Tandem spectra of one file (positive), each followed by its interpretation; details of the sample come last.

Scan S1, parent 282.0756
282.076; I=10000 <C16H12NO4+ precursor>
239.089; I=368
238.086; I=4817 <C15H12NO2+>
210.091; I=437 <C14H12NO+>
210.055; I=504 <C13H8NO2+>
157.071; I=266
132.093; I=219
98.073; I=209
65.912; I=195
ID: The ion is C16H12NO4+. Observed at 47 s.

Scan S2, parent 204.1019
204.102; I=10000 <C12H14NO2+ precursor>
185.929; I=251
176.107; I=2454 <C11H14NO+>
174.217; I=200
156.841; I=199
148.900; I=210
102.970; I=249
84.960; I=1437
ID: The ion is C12H14NO2+. Observed at 48 s.

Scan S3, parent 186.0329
125.071; I=2183
122.071; I=9370 <C6H8N3+>
105.045; I=417 <C6H5N2+>
95.060; I=10000 <C5H7N2+>
84.960; I=746
81.045; I=4829 <C4H5N2+>
68.050; I=1417 <C4H6N+>
ID: The ion is C6H8N3O2S+. Observed at 146 s.

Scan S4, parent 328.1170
328.117; I=4304 <C18H18NO5+ precursor>
310.107; I=10000 <C18H16NO4+>
309.368; I=724
284.125; I=999
282.076; I=3301 <C16H12NO4+>
272.064; I=716
239.090; I=652
238.086; I=5435 <C15H12NO2+>
119.903; I=754
89.059; I=1174
ID: C18H18NO5+; most likely C18H17NO5 as [M+H]+. No structure assigned. Observed at 147 s.

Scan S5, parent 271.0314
271.031; I=1027 <C9H11N4O2S2+ precursor>
156.011; I=10000 <C6H6NO2S+ (*S(=O)(=O)c1ccc(N)cc1)>
116.028; I=413 <C3H6N3S+>
108.044; I=3562 <C6H6NO+>
92.049; I=565 <C6H6N+ (*c1ccc(N)cc1)>
68.050; I=687
ID: sulfamethizole, C9H10N4O2S2, [M+H]+, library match (level 2). SMILES O=S(=O)(Nc1nnc(C)s1)c1ccc(N)cc1. Class: Benzene and substituted derivatives. Observed at 149 s.

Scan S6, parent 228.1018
228.102; I=10000 <C14H14NO2+ precursor>
219.903; I=444
200.106; I=3777 <C13H14NO+>
200.070; I=719 <C12H10NO2+>
199.099; I=531 <C13H13NO+•>
198.091; I=805 <C13H12NO+>
172.113; I=1438 <C12H14N+>
161.054; I=361
154.972; I=298
146.936; I=336
84.960; I=419
ID: C14H14NO2+; most likely C14H13NO2 as [M+H]+. No structure assigned. Observed at 149 s.

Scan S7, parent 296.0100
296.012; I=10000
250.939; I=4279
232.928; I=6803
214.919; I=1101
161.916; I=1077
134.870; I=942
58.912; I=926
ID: Formula C10H12BrF2NO2 ([M+H]+), rings plus double bonds: 4. No structure assigned. Observed at 152 s.

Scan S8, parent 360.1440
316.153; I=2551 <C18H22NO4+>
314.197; I=592
298.720; I=657
285.132; I=816
284.128; I=10000 <C17H18NO3+>
282.076; I=2435 <C16H12NO4+>
278.882; I=684
238.086; I=8481 <C15H12NO2+>
231.859; I=635
204.153; I=615
ID: C19H22NO6+; most likely C19H21NO6 as [M+H]+. No structure assigned. Observed at 157 s.

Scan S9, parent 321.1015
321.102; I=10000 <C14H17N4O3S+ precursor>
285.722; I=731
252.161; I=604
204.043; I=3792 <C6H10N3O3S+>
198.021; I=1003 <C8H8NO3S+ (*S(=O)(=O)c1ccc(NC(C)=O)cc1)>
134.060; I=1285 <C8H8NO+ (*c1ccc(NC(C)=O)cc1)>
124.087; I=1379 <C6H10N3+ (*Nc1nc(C)cc(C)n1)>
80.948; I=790
ID: N4-Acetylsulfamethazine, CC(=O)Nc1ccc(S(=O)(=O)Nc2nc(C)cc(C)n2)cc1; C14H16N4O3S, [M+H]+. No standard was run. Likely class: Benzene and substituted derivatives. Observed at 163 s.
Possible structures for C14H16N4O3S [M+H]+ (probability): 0.95 N4-Acetylsulfamethazine, CC(=O)Nc1ccc(S(=O)(=O)Nc2nc(C)cc(C)n2)cc1 | 0.05 other

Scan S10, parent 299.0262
299.026; I=3594 <C10H11N4O3S2+ precursor>
185.009; I=447
184.006; I=10000 <C7H6NO3S+>
148.050; I=1913 <C7H6N3O+>
138.055; I=562 <C7H8NO2+>
136.039; I=2612 <C7H6NO2+>
120.044; I=2123 <C7H6NO+>
116.028; I=1884 <C3H6N3S+>
108.044; I=575 <C6H6NO+>
93.033; I=1525 <C6H5O+>
68.050; I=465 <C4H6N+>
65.039; I=956 <C5H5+>
ID: Level 3: related to the [M+H]+ ion of sulfamethizole, Cc1nnc(NS(=O)(=O)c2ccc(N)cc2)s1, with +CO (+27.9949 Da). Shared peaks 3, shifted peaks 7. Ion C10H11N4O3S2+, neutral C10H10N4O3S2. The scaffold is a hypothesis. Observed at 166 s.

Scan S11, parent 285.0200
285.020; I=1312 <C10H10ClN4O2S+ precursor>
156.011; I=10000 <C6H6NO2S+ (*S(=O)(=O)c1ccc(N)cc1)>
108.044; I=3516 <C6H6NO+>
92.049; I=516 <C6H6N+ (*c1ccc(N)cc1)>
68.050; I=721 <C4H6N+>
ID: Sulfachloropyridazine, Nc1ccc(S(=O)(=O)Nc2ccc(Cl)nn2)cc1; C10H9ClN4O2S, [M+H]+. No standard was run. Likely class: Benzene and substituted derivatives. Observed at 171 s.
Possible structures for C10H9ClN4O2S [M+H]+ (probability): 0.91 Sulfachloropyridazine, Nc1ccc(S(=O)(=O)Nc2ccc(Cl)nn2)cc1 | 0.04 Sulfaclozine, Nc1ccc(S(=O)(=O)Nc2cncc(Cl)n2)cc1 | 0.05 other

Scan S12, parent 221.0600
221.059; I=10000 <C10H10ClN4+ precursor>
187.093; I=299
186.090; I=4226 <C10H10N4+•>
185.082; I=1420 <C10H9N4+>
108.068; I=324
ID: C10H10ClN4+; most likely C10H9ClN4 as [M+H]+. No structure assigned. Observed at 173 s.
Possible structures for C10H9ClN4 [M+H]+ (probability): 0.29 4-N-(6-chloropyridazin-3-yl)benzene-1,4-diamine, Nc1ccc(Nc2ccc(Cl)nn2)cc1 | 0.04 4-N-(5-chloropyrimidin-2-yl)benzene-1,4-diamine, Nc1ccc(Nc2ncc(Cl)cn2)cc1 | 0.03 Nc1ccc(Nc2nccc(Cl)n2)cc1 (in silico) | 0.64 other

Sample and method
Organism listed for the study: Mus musculus
Acquired on: Q Exactive
Preparation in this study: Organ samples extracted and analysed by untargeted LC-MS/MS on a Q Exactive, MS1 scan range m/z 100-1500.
Study: ABX 3D Mouse Plates 22-28
